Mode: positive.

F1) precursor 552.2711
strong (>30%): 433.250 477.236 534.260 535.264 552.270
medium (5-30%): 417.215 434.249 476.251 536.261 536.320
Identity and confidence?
Precursor ion composition C28H35FN7O4+; no structure assigned. It comes off at 245 s.
Peak assignments: m/z 552.270 C28H35FN7O4+ precursor; m/z 534.260 C28H33FN7O3+ (loss of H2O); m/z 477.236 C26H31N5O4+•; m/z 476.251 C26H32N6O3+•; m/z 434.249 C20H32N7O4+

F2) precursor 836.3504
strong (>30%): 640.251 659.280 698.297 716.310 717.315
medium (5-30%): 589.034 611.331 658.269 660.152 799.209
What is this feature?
No annotation. It comes off at 261 s.

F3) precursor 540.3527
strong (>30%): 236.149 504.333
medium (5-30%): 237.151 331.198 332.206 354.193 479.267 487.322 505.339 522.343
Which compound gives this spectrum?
Tentative composition C29H50NO8+. It comes off at 277 s.
Peak assignments: m/z 522.343 C29H48NO7+ (loss of H2O); m/z 504.333 C29H46NO6+ (loss of 2 H2O); m/z 332.206 C16H30NO6+; m/z 236.149 C10H22NO5+

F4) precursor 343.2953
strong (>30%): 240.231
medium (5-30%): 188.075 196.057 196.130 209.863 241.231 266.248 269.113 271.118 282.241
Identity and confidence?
Ion formula C19H39N2O3+; adduct and structure open. Class: Carboxylic acids and derivatives. It comes off at 312 s.
Peak assignments: m/z 266.248 C17H32NO+ (loss of C2H7NO2); m/z 240.231 C15H30NO+

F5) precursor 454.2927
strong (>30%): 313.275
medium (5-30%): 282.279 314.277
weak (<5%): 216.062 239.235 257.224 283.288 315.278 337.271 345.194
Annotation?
lysophosphatidylethanolamine; LPE 16:0; C21H44NO7P; [M+H]+. It comes off at 390 s.
Peak assignments: m/z 313.275 C19H37O3+; m/z 282.279 C18H36NO+

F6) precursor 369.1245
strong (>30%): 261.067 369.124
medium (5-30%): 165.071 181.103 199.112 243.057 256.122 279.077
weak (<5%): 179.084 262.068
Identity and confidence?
C21H22O4P+; most likely C21H21O4P as [M+H]+. No structure assigned. Class: Organic phosphoric acids and derivatives. It comes off at 445 s.
Candidates for C21H21O4P [M+H]+, with the chance of each: 0.23 Tris(4-methylphenyl) phosphate, Cc1ccc(OP(=O)(Oc2ccc(C)cc2)Oc2ccc(C)cc2)cc1; 0.13 Tri-o-tolyl phosphate, Cc1ccccc1OP(=O)(Oc1ccccc1C)Oc1ccccc1C; 0.12 Tri-m-Tolyl Phosphate, Cc1cccc(OP(=O)(Oc2cccc(C)c2)Oc2cccc(C)c2)c1; 0.52 not listed
Peak assignments: m/z 369.124 C21H22O4P+ precursor; m/z 279.077 C14H16O4P+ (loss of C7H6); m/z 261.067 C14H14O3P+; m/z 199.112 C14H15O+; m/z 165.071 C13H9+

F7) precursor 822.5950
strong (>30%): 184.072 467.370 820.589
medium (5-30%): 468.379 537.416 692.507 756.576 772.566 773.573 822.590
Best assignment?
Level 4: C47H85NO8P+. It comes off at 487 s.
Peak assignments: m/z 773.573 C46H80NO6P+•; m/z 772.566 C46H79NO6P+ (loss of CH6O2); m/z 468.379 C24H55NO5P+; m/z 184.072 C5H15NO4P+

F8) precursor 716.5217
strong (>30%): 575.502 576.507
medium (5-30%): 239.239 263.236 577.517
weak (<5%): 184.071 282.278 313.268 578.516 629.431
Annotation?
phosphatidylethanolamine; PE 34:2; C39H74NO8P; [M+H]+. It comes off at 513 s.
Peak assignments: m/z 577.517 C37H69O4+; m/z 575.502 C37H67O4+; m/z 263.236 C18H31O+

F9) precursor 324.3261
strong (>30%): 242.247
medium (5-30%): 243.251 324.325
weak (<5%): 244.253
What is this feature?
C21H42NO+; most likely C21H41NO as [M+H]+. No structure assigned. It comes off at 523 s.
Candidates for C21H41NO [M+H]+, with the chance of each: 0.10 CCCCCCCCCCCCCCC(=O)NC1CCCCC1 (in silico); 0.90 not listed
Peak assignments: m/z 324.325 C21H42NO+ precursor; m/z 242.247 C15H32NO+ (loss of C6H10)

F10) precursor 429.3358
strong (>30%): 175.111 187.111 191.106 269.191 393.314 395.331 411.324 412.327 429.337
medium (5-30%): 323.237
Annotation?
C28H45O3+; most likely C28H44O3 as [M+H]+. No structure assigned. It comes off at 536 s.
Peak assignments: m/z 429.337 C28H45O3+ precursor; m/z 411.324 C28H43O2+ (loss of H2O); m/z 393.314 C28H41O+ (loss of 2 H2O); m/z 191.106 C12H15O2+; m/z 187.111 C13H15O+; m/z 175.111 C12H15O+

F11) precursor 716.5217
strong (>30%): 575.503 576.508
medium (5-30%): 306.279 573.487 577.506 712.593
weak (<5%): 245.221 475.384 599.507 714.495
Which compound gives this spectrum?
Lipid: PE 34:2 (C39H74NO8P, [M+H]+). It comes off at 548 s.
Peak assignments: m/z 575.503 C37H67O4+; m/z 573.487 C37H65O4+; m/z 306.279 C20H36NO+

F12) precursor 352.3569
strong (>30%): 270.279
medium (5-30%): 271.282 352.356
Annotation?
C23H46NO+; most likely C23H45NO as [M+H]+. No structure assigned. It comes off at 560 s.
Candidates for C23H45NO [M+H]+, with the chance of each: 0.25 N-cyclohexylheptadecanamide, CCCCCCCCCCCCCCCCC(=O)NC1CCCCC1; 0.04 CCCCCCCCCCCCCCCC(=O)N(C)C1CCCCC1 (in silico); 0.71 not listed
Peak assignments: m/z 352.356 C23H46NO+ precursor; m/z 270.279 C17H36NO+ (loss of C6H10)

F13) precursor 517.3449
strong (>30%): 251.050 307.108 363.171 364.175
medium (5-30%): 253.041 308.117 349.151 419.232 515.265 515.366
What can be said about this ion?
C31H50O4P+; most likely C31H49O4P as [M+H]+. No structure assigned. Class: Organic phosphoric acids and derivatives. It comes off at 589 s.
Candidates for C31H49O4P [M+H]+, with the chance of each: 0.14 CC(C)OP(=O)(Oc1ccc(C(C)(C)C)cc1C(C)(C)C)Oc1ccc(C(C)(C)C)cc1C(C)(C)C (in silico); 0.06 CCCOP(=O)(Oc1ccc(C(C)(C)C)cc1C(C)(C)C)Oc1ccc(C(C)(C)C)cc1C(C)(C)C (in silico); 0.80 not listed
Peak assignments: m/z 419.232 C24H36O4P+ (loss of C7H14); m/z 363.171 C20H28O4P+; m/z 308.117 C16H21O4P+•; m/z 307.108 C16H20O4P+

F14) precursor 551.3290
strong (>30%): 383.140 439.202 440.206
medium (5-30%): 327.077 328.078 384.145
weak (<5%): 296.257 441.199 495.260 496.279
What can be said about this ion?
C34H48O4P+; most likely C34H47O4P as [M+H]+. No structure assigned. Class: Organic phosphoric acids and derivatives. It comes off at 596 s.
Candidates for C34H47O4P [M+H]+, with the chance of each: 0.21 bis(2,4-ditert-butylphenyl) phenyl phosphate, CC(C)(C)c1ccc(OP(=O)(Oc2ccccc2)Oc2ccc(C(C)(C)C)cc2C(C)(C)C)c(C(C)(C)C)c1; 0.03 CC(C)(C)c1ccc(OP(=O)(Oc2ccc(C(C)(C)C)cc2)Oc2ccc(C(C)(C)C)cc2C(C)(C)C)cc1 (in silico); 0.76 not listed
Peak assignments: m/z 439.202 C26H32O4P+; m/z 383.140 C22H24O4P+; m/z 327.077 C18H16O4P+

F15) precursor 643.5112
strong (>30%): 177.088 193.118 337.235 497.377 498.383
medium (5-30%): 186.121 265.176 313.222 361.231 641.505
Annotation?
No confident match or formula. It comes off at 639 s.

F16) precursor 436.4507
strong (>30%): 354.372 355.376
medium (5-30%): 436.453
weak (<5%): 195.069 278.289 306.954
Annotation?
Ion formula C29H58NO+; adduct and structure open. Class: Fatty Acyls. It comes off at 669 s.
Peak assignments: m/z 436.453 C29H58NO+ precursor; m/z 354.372 C23H48NO+ (loss of C6H10)

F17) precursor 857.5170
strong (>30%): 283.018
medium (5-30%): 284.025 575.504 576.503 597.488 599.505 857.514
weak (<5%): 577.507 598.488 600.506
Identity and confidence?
C43H79NaO13P+; most likely C43H79O13P as [M+Na]+. No structure assigned. It comes off at 727 s.
Peak assignments: m/z 857.514 C43H79NaO13P+ precursor; m/z 599.505 C39H67O4+; m/z 597.488 C39H65O4+; m/z 575.504 C37H67O4+; m/z 283.018 C6H13NaO9P+

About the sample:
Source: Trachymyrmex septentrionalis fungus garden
Instrument: maXis
Study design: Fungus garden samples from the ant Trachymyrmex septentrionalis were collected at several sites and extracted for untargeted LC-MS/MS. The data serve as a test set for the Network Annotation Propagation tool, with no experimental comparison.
Extract: dichloromethane/methanol
Material: fungus garden
Method: C18 reversed phase, ESI, maXis Q-TOF
Project: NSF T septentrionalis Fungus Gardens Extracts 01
